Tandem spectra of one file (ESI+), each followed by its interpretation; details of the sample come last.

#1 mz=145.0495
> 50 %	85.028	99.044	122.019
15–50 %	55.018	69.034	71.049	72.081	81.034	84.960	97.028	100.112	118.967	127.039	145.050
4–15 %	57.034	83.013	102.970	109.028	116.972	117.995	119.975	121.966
Composition C6H9O4+; not identified further. (p = 1.00). tR 0.0 min.
Peak assignments: 55.018 C3H3O+ | 57.034 C3H5O+ | 69.034 C4H5O+ | 71.049 C4H7O+ | 81.034 C5H5O+ | 83.013 C4H3O2+ | 85.028 C4H5O2+ | 97.028 C5H5O2+ | 99.044 C5H7O2+ | 109.028 C6H5O2+ | 127.039 C6H7O3+ | 145.050 C6H9O4+ (precursor)

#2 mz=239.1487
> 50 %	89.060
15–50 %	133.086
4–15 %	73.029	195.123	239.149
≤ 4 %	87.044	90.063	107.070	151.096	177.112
Composition C10H23O6+; not identified further. Possibly formed in the source. (p = 1.00). tR 0.0 min.
Peak assignments: 73.029 C3H5O2+ | 89.060 C4H9O2+ | 133.086 C6H13O3+ | 195.123 C8H19O5+ | 239.149 C10H23O6+ (precursor)

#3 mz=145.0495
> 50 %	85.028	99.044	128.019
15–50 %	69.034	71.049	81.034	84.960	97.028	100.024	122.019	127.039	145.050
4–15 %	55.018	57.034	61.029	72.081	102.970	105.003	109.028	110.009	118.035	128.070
Composition C6H9O4+; not identified further. (p = 1.00). tR 0.2 min.
Peak assignments: 55.018 C3H3O+ | 57.034 C3H5O+ | 61.029 C2H5O2+ | 69.034 C4H5O+ | 71.049 C4H7O+ | 81.034 C5H5O+ | 85.028 C4H5O2+ | 97.028 C5H5O2+ | 99.044 C5H7O2+ | 109.028 C6H5O2+ | 127.039 C6H7O3+ | 145.050 C6H9O4+ (precursor)

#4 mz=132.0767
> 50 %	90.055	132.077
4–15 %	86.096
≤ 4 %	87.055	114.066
Composition C4H10N3O2+; not identified further. (p = 1.00). tR 0.3 min.
Peak assignments: 90.055 C3H8NO2+ | 132.077 C4H10N3O2+ (precursor)

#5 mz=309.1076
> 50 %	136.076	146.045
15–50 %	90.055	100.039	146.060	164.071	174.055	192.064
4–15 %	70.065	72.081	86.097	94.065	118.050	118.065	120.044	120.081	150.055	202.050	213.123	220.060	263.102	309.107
Likely formula C14H16N2O6 ([M+H]+, ion C14H17N2O6+). (p = 0.99). tR 0.5 min.
Peak assignments: 70.065 C4H8N+ | 72.081 C4H10N+ | 86.097 C5H12N+ | 90.055 C3H8NO2+ | 94.065 C6H8N+ | 100.039 C4H6NO2+ | 118.050 C4H8NO3+ | 118.065 C8H8N+ | 120.044 C7H6NO+ | 120.081 C8H10N+ | 136.076 C8H10NO+ | 146.045 C5H8NO4+ | 146.060 C9H8NO+ | 150.055 C8H8NO2+ | 164.071 C9H10NO2+ | 174.055 C10H8NO2+ | 202.050 C11H8NO3+ | 220.060 C11H10NO4+ | 263.102 C13H15N2O4+ | 309.107 C14H17N2O6+ (precursor)
Possible structures for C14H16N2O6 [M+H]+ (probability): 0.15 CC(NC(CC(=O)c1ccccc1NC=O)C(=O)O)C(=O)O (in silico) | 0.85 other

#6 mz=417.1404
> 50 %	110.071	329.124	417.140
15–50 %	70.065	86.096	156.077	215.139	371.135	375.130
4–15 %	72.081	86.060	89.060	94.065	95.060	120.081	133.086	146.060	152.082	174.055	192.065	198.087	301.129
Likely formula C19H20N4O7 ([M+H]+, ion C19H21N4O7+). (p = 0.93). tR 0.5 min.
Peak assignments: 70.065 C4H8N+ | 72.081 C4H10N+ | 86.060 C4H8NO+ | 86.096 C5H12N+ | 89.060 C4H9O2+ | 94.065 C6H8N+ | 95.060 C5H7N2+ | 110.071 C5H8N3+ | 120.081 C8H10N+ | 133.086 C6H13O3+ | 146.060 C9H8NO+ | 152.082 C7H10N3O+ | 156.077 C6H10N3O2+ | 174.055 C10H8NO2+ | 192.065 C10H10NO3+ | 198.087 C8H12N3O3+ | 329.124 C16H17N4O4+ | 371.135 C18H19N4O5+ | 375.130 C17H19N4O6+ | 417.140 C19H21N4O7+ (precursor)

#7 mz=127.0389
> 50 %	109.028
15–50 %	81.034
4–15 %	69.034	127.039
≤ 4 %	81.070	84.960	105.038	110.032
Composition C6H7O3+; not identified further. (p = 1.00). tR 0.6 min.
Peak assignments: 69.034 C4H5O+ | 81.034 C5H5O+ | 109.028 C6H5O2+ | 127.039 C6H7O3+ (precursor)

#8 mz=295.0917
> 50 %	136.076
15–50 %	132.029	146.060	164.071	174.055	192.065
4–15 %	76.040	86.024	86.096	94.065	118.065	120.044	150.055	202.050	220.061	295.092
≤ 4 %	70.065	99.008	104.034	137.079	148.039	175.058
Level 3: related to the [M+H]+ ion of Formylkynurenine, NC(CC(=O)c1ccccc1NC=O)C(=O)O, with +C2H2O2 (+58.0055 Da). 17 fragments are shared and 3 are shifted. So [M+H]+ of C13H14N2O6. The formula is firmer than the structure. tR 0.6 min.
Peak assignments: 70.065 C4H8N+ | 94.065 C6H8N+ | 99.008 C4H3O3+ | 118.065 C8H8N+ | 120.044 C7H6NO+ | 132.029 C4H6NO4+ | 136.076 C8H10NO+ | 146.060 C9H8NO+ | 148.039 C8H6NO2+ | 150.055 C8H8NO2+ | 164.071 C9H10NO2+ | 174.055 C10H8NO2+ | 192.065 C10H10NO3+ | 202.050 C11H8NO3+ | 220.061 C11H10NO4+ | 295.092 C13H15N2O6+ (precursor)

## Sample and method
Source given for the study: environmental samples
Acquired on: Q Exactive
Preparation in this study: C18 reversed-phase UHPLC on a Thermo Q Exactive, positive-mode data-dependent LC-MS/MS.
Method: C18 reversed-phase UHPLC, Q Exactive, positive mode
Project: EMP 500 Metabolomics
